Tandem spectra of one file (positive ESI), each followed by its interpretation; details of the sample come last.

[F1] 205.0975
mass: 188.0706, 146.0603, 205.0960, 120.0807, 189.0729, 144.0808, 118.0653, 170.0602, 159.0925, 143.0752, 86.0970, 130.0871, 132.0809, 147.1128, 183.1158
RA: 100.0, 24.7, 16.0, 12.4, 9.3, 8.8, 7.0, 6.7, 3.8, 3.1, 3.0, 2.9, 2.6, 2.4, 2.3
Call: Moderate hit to Tryptophan, C(=O)(O)C(N)Cc1c[nH]c2ccccc12; C11H12N2O2 as [M+H]+. The formula is firmer than the structure. Alternative with the same formula: O=C(O)CNCc1c[nH]c2ccccc12. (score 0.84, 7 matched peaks). RT 1.3 min.
Peak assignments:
- 118.0653 C8H8N+
- 132.0809 C9H10N+
- 144.0808 C10H10N+
- 146.0603 C9H8NO+
- 159.0925 C10H11N2+
- 170.0602 C11H8NO+
- 188.0706 C11H10NO2+
- 205.0960 precursor

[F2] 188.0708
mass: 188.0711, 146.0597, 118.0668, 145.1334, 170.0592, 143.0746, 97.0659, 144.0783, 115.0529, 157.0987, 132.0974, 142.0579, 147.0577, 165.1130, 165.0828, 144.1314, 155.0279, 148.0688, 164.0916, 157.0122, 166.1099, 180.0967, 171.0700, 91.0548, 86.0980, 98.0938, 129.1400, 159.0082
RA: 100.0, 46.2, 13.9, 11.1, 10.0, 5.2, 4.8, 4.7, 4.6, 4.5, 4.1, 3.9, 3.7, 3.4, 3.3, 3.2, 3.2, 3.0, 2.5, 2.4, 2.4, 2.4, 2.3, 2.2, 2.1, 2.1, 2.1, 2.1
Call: Composition C11H10NO2+; not identified further. Confidence 0.99. RT 1.4 min.
Peak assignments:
- 91.0548 C7H7+
- 146.0597 C9H8NO+
- 170.0592 C11H8NO+
- 188.0711 precursor

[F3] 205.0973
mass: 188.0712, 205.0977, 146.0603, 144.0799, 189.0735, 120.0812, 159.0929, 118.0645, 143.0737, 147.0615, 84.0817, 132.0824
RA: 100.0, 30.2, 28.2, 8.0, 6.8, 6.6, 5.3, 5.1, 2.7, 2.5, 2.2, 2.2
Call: C11H12N2O2, seen as [M+H]+. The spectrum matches Tryptophan, OC(=O)C(N)Cc1c[nH]c2ccccc12 (MSI level 2). Ambiguous: O=C(O)CNCc1c[nH]c2ccccc12 fits too. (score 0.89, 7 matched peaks). RT 1.4 min.
Peak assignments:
- 118.0645 C8H8N+
- 144.0799 C10H10N+
- 146.0603 C9H8NO+
- 159.0929 C10H11N2+
- 188.0712 C11H10NO2+
- 205.0977 precursor

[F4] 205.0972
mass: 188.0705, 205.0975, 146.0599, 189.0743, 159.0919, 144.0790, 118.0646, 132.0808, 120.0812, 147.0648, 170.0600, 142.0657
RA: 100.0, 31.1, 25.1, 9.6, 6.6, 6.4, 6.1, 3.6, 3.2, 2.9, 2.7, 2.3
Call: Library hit: Tryptophan; C11H12N2O2; [M+H]+; NC(Cc1c[nH]c2ccccc12)C(=O)O. Alternative with the same formula: O=C(O)CNCc1c[nH]c2ccccc12. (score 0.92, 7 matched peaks). RT 1.4 min.
Peak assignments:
- 118.0646 C8H8N+
- 132.0808 C9H10N+
- 146.0599 C9H8NO+
- 159.0919 C10H11N2+
- 170.0600 C11H8NO+
- 188.0705 C11H10NO2+
- 205.0975 precursor

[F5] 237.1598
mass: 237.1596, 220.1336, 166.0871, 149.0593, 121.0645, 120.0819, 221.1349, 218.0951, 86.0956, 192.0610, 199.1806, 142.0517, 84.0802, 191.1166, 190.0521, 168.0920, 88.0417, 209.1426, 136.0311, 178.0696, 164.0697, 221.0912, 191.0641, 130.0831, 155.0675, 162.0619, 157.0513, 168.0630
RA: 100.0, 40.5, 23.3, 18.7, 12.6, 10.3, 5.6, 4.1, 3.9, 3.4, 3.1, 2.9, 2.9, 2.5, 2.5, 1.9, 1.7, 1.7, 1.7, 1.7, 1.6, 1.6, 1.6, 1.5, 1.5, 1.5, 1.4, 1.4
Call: Composition C13H21N2O2+; not identified further. Confidence 1.00. RT 1.4 min.
Peak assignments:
- 84.0802 C5H10N+
- 86.0956 C5H12N+
- 120.0819 C8H10N+
- 121.0645 C8H9O+
- 149.0593 C9H9O2+
- 164.0697 C9H10NO2+
- 166.0871 C9H12NO2+
- 191.1166 C11H15N2O+
- 220.1336 C13H18NO2+
- 237.1596 precursor

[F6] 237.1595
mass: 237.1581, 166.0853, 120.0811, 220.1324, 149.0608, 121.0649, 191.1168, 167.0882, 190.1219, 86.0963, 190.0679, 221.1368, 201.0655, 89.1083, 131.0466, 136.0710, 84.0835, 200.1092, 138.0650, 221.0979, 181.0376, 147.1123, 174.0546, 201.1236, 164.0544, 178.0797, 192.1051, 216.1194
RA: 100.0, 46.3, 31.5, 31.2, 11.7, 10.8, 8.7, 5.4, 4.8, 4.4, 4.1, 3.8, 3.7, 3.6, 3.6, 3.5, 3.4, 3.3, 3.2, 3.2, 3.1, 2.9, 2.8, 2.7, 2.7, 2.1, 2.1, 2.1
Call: Ion C13H21N2O2+, likely [M+H]+ of C13H20N2O2; structure open. Confidence 0.81. RT 1.4 min.
Possible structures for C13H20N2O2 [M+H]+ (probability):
- N-(4-aminobutyl)-3-(2-hydroxyphenyl)propanamide, NCCCCNC(=O)CCc1ccccc1O (0.31)
- N-(4-aminobutyl)-3-(4-hydroxyphenyl)propanimidic acid, NCCCCNC(=O)CCc1ccc(O)cc1 (0.09)
- none of these (0.60)
Peak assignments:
- 86.0963 C5H12N+
- 89.1083 C4H13N2+
- 120.0811 C8H10N+
- 121.0649 C8H9O+
- 147.1123 C6H15N2O2+
- 149.0608 C9H9O2+
- 166.0853 C9H12NO2+
- 190.1219 C12H16NO+
- 191.1168 C11H15N2O+
- 220.1324 C13H18NO2+
- 237.1581 precursor

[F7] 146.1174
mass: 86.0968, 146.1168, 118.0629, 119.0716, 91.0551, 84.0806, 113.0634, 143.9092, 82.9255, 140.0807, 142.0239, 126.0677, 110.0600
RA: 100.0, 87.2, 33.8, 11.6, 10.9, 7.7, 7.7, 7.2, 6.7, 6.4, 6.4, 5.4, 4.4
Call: Composition C7H16NO2+; not identified further. Confidence 0.98. RT 1.4 min.
Peak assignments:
- 84.0806 C5H10N+
- 86.0968 C5H12N+
- 146.1168 precursor

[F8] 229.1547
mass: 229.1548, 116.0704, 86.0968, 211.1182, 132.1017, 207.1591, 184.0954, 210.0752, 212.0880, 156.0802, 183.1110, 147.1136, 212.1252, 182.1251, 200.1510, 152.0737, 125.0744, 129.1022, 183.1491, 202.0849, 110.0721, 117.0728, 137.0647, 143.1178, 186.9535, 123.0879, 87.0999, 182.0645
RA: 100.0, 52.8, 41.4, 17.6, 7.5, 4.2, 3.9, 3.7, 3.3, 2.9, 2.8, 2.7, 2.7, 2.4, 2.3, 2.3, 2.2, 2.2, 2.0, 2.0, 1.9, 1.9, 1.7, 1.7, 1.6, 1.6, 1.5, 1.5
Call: Ion C11H21N2O3+, likely [M+H]+ of C11H20N2O3; structure open. Confidence 0.91. RT 1.4 min.
Peak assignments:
- 86.0968 C5H12N+
- 116.0704 C5H10NO2+
- 129.1022 C6H13N2O+
- 132.1017 C6H14NO2+
- 147.1136 C6H15N2O2+
- 229.1548 precursor

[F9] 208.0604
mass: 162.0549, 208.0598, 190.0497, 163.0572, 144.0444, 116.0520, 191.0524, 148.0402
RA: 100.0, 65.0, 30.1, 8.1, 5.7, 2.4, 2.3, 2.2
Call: Ion C10H10NO4+, likely [M+H]+ of C10H9NO4; structure open. Confidence 0.98. RT 1.6 min.
Possible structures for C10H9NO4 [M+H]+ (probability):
- 2-(6-hydroxy-2-oxo-1,3-dihydroindol-3-yl)acetic acid, O=C(O)CC1C(=O)Nc2cc(O)ccc21 (0.08)
- 2-(7-hydroxy-2-oxo-1,3-dihydroindol-3-yl)acetic acid, O=C(O)CC1C(=O)Nc2c(O)cccc21 (0.07)
- 2-(5-hydroxy-2-oxo-1,3-dihydroindol-3-yl)acetic acid, O=C(O)CC1C(=O)Nc2ccc(O)cc21 (in silico) (0.05)
- none of these (0.80)
Peak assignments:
- 144.0444 C9H6NO+
- 162.0549 C9H8NO2+
- 190.0497 C10H8NO3+
- 208.0598 precursor

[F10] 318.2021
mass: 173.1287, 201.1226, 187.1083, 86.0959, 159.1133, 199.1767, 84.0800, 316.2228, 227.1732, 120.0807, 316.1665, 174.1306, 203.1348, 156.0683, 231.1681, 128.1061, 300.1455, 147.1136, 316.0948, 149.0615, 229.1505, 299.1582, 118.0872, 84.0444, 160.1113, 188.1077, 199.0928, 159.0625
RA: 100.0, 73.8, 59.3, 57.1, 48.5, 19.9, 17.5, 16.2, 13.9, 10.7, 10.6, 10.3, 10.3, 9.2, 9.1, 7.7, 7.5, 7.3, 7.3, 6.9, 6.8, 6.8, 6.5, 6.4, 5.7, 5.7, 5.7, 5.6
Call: Ion C14H28N3O5+, likely [M+H]+ of C14H27N3O5; structure open. Confidence 0.95. RT 1.7 min.
Peak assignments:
- 84.0444 C4H6NO+
- 84.0800 C5H10N+
- 86.0959 C5H12N+
- 118.0872 C5H12NO2+
- 120.0807 C8H10N+
- 128.1061 C7H14NO+
- 147.1136 C6H15N2O2+
- 159.1133 C7H15N2O2+
- 160.1113 C11H14N+
- 173.1287 C8H17N2O2+
- 187.1083 C8H15N2O3+
- 188.1077 C12H14NO+
- 201.1226 C9H17N2O3+

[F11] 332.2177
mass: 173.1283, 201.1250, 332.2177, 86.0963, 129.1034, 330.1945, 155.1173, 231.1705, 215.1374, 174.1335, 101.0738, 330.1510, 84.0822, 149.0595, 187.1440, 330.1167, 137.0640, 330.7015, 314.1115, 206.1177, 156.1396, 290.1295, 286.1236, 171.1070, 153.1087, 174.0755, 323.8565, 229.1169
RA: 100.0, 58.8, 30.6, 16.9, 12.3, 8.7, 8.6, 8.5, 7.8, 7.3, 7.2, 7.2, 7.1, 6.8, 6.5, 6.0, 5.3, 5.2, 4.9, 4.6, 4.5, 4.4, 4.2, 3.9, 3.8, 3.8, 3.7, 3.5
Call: Ion C15H30N3O5+, likely [M+H]+ of C15H29N3O5; structure open. Confidence 0.92. RT 1.7 min.
Possible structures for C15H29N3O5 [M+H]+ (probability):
- Thr-Val-Ile, CCC(C)C(NC(=O)C(NC(=O)C(N)C(C)O)C(C)C)C(=O)O (0.13)
- Thr-Val-Leu, CC(C)CC(NC(=O)C(NC(=O)C(N)C(C)O)C(C)C)C(=O)O (0.11)
- none of these (0.76)
Peak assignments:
- 86.0963 C5H12N+
- 129.1034 C6H13N2O+
- 149.0595 C9H9O2+
- 155.1173 C8H15N2O+
- 156.1396 C9H18NO+
- 173.1283 C8H17N2O2+
- 187.1440 C9H19N2O2+
- 201.1250 C9H17N2O3+
- 206.1177 C12H16NO2+
- 231.1705 C11H23N2O3+
- 332.2177 precursor

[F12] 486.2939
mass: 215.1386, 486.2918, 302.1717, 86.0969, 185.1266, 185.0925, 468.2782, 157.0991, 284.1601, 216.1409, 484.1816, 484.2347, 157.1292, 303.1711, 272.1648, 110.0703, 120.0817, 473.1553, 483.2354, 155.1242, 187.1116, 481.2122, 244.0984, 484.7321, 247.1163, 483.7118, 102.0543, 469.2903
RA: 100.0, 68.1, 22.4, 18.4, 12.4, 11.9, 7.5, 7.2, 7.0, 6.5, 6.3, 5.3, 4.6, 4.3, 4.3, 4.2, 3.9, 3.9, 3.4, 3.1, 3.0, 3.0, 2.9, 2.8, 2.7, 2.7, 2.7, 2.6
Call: Ion C22H40N5O7+, likely [M+H]+ of C22H39N5O7; structure open. Likely class: Polypeptides. Confidence 0.95. RT 1.9 min.
Possible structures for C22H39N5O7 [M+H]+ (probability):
- CC(C)CC(N)C(=O)NC(C)C(=O)NC(CO)C(=O)N1CCCC1C(=O)NC(C(=O)O)C(C)C (in silico) (0.09)
- CC(C)CC(NC(=O)C(C)N)C(=O)NC(CO)C(=O)N1CCCC1C(=O)NC(C(=O)O)C(C)C (in silico) (0.03)
- none of these (0.88)
Peak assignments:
- 86.0969 C5H12N+
- 110.0703 C5H8N3+
- 185.0925 C8H13N2O3+
- 215.1386 C10H19N2O3+
- 284.1601 C13H22N3O4+
- 302.1717 C13H24N3O5+
- 468.2782 C22H38N5O6+
- 486.2918 precursor

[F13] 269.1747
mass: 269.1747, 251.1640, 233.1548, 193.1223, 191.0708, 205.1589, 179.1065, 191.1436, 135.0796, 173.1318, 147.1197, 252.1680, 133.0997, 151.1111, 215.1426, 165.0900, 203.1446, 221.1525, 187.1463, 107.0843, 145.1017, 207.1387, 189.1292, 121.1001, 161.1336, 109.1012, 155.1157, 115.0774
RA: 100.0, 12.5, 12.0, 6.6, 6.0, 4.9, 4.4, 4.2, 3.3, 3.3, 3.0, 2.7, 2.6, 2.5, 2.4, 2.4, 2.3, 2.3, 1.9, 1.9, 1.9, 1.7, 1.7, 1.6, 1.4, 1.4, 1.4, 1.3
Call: Composition C15H25O4+; not identified further. Confidence 1.00. RT 1.9 min.
Peak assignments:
- 109.1012 C8H13+
- 121.1001 C9H13+
- 135.0796 C9H11O+
- 145.1017 C11H13+
- 151.1111 C10H15O+
- 161.1336 C12H17+
- 165.0900 C10H13O2+
- 173.1318 C13H17+
- 179.1065 C11H15O2+
- 191.1436 C13H19O+
- 193.1223 C12H17O2+
- 203.1446 C14H19O+
- 205.1589 C14H21O+
- 207.1387 C13H19O2+
- 215.1426 C15H19O+
- 221.1525 C14H21O2+
- 233.1548 C15H21O2+
- 251.1640 C15H23O3+
- 269.1747 precursor

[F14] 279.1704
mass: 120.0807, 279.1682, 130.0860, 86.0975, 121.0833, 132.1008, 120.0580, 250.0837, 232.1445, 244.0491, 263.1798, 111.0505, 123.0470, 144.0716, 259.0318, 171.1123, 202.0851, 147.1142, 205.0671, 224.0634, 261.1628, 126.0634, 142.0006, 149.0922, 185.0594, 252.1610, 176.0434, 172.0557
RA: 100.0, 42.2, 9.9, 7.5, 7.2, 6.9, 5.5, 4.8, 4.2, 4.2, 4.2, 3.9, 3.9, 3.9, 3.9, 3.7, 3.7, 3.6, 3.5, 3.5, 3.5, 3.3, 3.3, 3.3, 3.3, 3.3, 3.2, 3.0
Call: Ion C15H23N2O3+, likely [M+H]+ of C15H22N2O3; structure open. Confidence 0.98. RT 2.0 min.
Peak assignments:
- 86.0975 C5H12N+
- 120.0807 C8H10N+
- 130.0860 C6H12NO2+
- 132.1008 C6H14NO2+
- 279.1682 precursor

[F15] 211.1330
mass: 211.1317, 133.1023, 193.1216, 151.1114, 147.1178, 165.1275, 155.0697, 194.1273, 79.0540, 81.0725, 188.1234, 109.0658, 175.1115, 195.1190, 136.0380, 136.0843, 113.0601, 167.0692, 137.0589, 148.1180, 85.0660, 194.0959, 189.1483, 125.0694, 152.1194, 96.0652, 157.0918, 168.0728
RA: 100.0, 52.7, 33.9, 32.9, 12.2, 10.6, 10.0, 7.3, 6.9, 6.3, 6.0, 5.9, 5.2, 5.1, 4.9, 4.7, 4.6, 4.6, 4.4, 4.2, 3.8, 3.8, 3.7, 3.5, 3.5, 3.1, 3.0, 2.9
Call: C12H18O3, [M+H]+: Jasmonic acid or an isomer (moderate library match). C(=CCC1C(=O)CCC1CC(=O)O)CC. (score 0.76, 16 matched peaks). RT 2.0 min.
Peak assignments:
- 79.0540 C6H7+
- 85.0660 C5H9O+
- 109.0658 C7H9O+
- 133.1023 C10H13+
- 137.0589 C8H9O2+
- 147.1178 C11H15+
- 151.1114 C10H15O+
- 155.0697 C8H11O3+
- 165.1275 C11H17O+
- 175.1115 C12H15O+
- 193.1216 C12H17O2+
- 211.1317 precursor

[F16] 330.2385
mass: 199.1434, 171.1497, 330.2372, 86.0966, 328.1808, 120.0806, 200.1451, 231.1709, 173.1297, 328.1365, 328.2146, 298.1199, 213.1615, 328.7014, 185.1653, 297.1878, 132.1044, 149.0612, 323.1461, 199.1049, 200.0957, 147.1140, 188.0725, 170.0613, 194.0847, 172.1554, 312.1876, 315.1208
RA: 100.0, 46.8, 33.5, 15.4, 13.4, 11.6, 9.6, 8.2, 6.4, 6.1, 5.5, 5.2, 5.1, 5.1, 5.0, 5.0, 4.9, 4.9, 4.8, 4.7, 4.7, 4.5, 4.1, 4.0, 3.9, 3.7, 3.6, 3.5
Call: Ion C16H32N3O4+, likely [M+H]+ of C16H31N3O4; structure open. Confidence 0.95. RT 2.0 min.
Possible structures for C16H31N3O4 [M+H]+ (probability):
- Val-Val-Ile, CCC(C)C(NC(=O)C(NC(=O)C(N)C(C)C)C(C)C)C(=O)O (0.16)
- Val-Val-Leu, CC(C)CC(NC(=O)C(NC(=O)C(N)C(C)C)C(C)C)C(=O)O (0.12)
- none of these (0.72)
Peak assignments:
- 86.0966 C5H12N+
- 120.0806 C8H10N+
- 147.1140 C6H15N2O2+
- 171.1497 C9H19N2O+
- 173.1297 C8H17N2O2+
- 185.1653 C10H21N2O+
- 199.1434 C10H19N2O2+
- 213.1615 C11H21N2O2+
- 231.1709 C11H23N2O3+
- 330.2372 precursor

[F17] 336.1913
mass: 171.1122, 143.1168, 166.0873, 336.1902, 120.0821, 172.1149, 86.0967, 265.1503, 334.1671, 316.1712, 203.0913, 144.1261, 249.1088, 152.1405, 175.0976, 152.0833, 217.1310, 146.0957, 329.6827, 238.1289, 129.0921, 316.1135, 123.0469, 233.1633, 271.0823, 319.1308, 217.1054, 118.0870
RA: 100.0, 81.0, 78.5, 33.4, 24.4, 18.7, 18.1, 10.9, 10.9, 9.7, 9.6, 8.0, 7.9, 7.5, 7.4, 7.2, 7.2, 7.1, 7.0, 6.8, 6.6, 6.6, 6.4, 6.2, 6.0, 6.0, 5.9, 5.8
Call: Ion C17H26N3O4+, likely [M+H]+ of C17H25N3O4; structure open. Confidence 0.94. RT 2.1 min.
Possible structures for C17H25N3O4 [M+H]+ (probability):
- Gly-Leu-Phe, CC(C)CC(NC(=O)CN)C(=O)NC(Cc1ccccc1)C(=O)O (0.15)
- Gly-Ile-Phe, CCC(C)C(NC(=O)CN)C(=O)NC(Cc1ccccc1)C(=O)O (0.07)
- none of these (0.78)
Peak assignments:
- 86.0967 C5H12N+
- 118.0870 C5H12NO2+
- 120.0821 C8H10N+
- 129.0921 C7H13O2+
- 143.1168 C7H15N2O+
- 146.0957 C10H12N+
- 166.0873 C9H12NO2+
- 171.1122 C8H15N2O2+
- 175.0976 C8H15O4+
- 233.1633 C14H21N2O+
- 336.1902 precursor

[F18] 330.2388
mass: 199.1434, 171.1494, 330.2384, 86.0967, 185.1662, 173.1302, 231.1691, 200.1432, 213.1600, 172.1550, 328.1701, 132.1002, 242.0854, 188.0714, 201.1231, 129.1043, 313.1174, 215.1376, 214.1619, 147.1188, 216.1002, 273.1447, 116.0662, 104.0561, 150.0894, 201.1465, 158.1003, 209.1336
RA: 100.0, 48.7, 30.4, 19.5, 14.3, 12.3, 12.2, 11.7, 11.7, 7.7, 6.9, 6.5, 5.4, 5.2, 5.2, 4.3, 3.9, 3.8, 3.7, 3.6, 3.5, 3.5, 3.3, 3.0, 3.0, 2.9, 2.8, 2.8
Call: Ion C16H32N3O4+, likely [M+H]+ of C16H31N3O4; structure open. Confidence 0.97. RT 2.1 min.
Possible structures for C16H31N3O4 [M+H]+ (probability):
- Val-Val-Ile, CCC(C)C(NC(=O)C(NC(=O)C(N)C(C)C)C(C)C)C(=O)O (0.16)
- Val-Val-Leu, CC(C)CC(NC(=O)C(NC(=O)C(N)C(C)C)C(C)C)C(=O)O (0.12)
- none of these (0.72)
Peak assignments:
- 86.0967 C5H12N+
- 171.1494 C9H19N2O+
- 185.1662 C10H21N2O+
- 199.1434 C10H19N2O2+
- 200.1432 C14H18N+
- 201.1231 C9H17N2O3+
- 213.1600 C11H21N2O2+
- 231.1691 C11H23N2O3+
- 330.2384 precursor

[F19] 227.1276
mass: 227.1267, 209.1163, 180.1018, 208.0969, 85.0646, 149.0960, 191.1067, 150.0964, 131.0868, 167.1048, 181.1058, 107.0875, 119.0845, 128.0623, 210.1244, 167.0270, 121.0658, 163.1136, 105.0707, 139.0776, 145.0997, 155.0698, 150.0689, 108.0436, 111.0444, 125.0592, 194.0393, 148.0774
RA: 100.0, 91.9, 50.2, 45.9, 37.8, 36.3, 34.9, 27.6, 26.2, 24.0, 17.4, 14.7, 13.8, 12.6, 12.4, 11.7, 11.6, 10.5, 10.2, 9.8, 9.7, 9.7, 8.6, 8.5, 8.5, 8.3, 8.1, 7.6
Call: Ion C12H19O4+, likely [M+H]+ of C12H18O4; structure open. Confidence 0.95. RT 2.1 min.
Possible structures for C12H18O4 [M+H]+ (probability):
- 5-[2-(5-acetyloxolan-2-yl)ethyl]oxolan-2-one, CC(=O)C1CCC(CCC2CCC(=O)O2)O1 (0.09)
- 12-hydroxyjasmonic acid, O=C(O)CC1CCC(=O)C1CC=CCCO (0.06)
- none of these (0.85)
Peak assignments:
- 85.0646 C5H9O+
- 105.0707 C8H9+
- 111.0444 C6H7O2+
- 119.0845 C9H11+
- 121.0658 C8H9O+
- 125.0592 C7H9O2+
- 128.0623 C10H8+•
- 131.0868 C10H11+
- 149.0960 C10H13O+
- 155.0698 C8H11O3+
- 191.1067 C12H15O2+
- 209.1163 C12H17O3+
- 210.1244 C12H18O3+•
- 227.1267 precursor

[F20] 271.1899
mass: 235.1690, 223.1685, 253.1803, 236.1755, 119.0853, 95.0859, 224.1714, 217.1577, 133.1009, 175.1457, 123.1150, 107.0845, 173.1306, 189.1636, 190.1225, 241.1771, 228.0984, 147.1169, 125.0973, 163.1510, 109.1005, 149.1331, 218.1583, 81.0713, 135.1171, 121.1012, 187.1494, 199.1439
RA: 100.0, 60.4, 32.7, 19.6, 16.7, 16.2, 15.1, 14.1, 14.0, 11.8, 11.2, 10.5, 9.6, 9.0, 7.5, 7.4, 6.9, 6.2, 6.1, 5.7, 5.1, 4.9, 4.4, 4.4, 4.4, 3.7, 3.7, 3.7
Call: Ion C15H27O4+, likely [M+H]+ of C15H26O4; structure open. Confidence 0.81. RT 2.1 min.
Peak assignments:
- 95.0859 C7H11+
- 107.0845 C8H11+
- 109.1005 C8H13+
- 119.0853 C9H11+
- 125.0973 C8H13O+
- 133.1009 C10H13+
- 135.1171 C10H15+
- 147.1169 C11H15+
- 149.1331 C11H17+
- 189.1636 C14H21+
- 217.1577 C15H21O+
- 223.1685 C14H23O2+
- 235.1690 C15H23O2+
- 236.1755 C15H24O2+•
- 253.1803 C15H25O3+

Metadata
Organism or sample type: Mus musculus
Acquired on: maXis
Material: cecum
Study: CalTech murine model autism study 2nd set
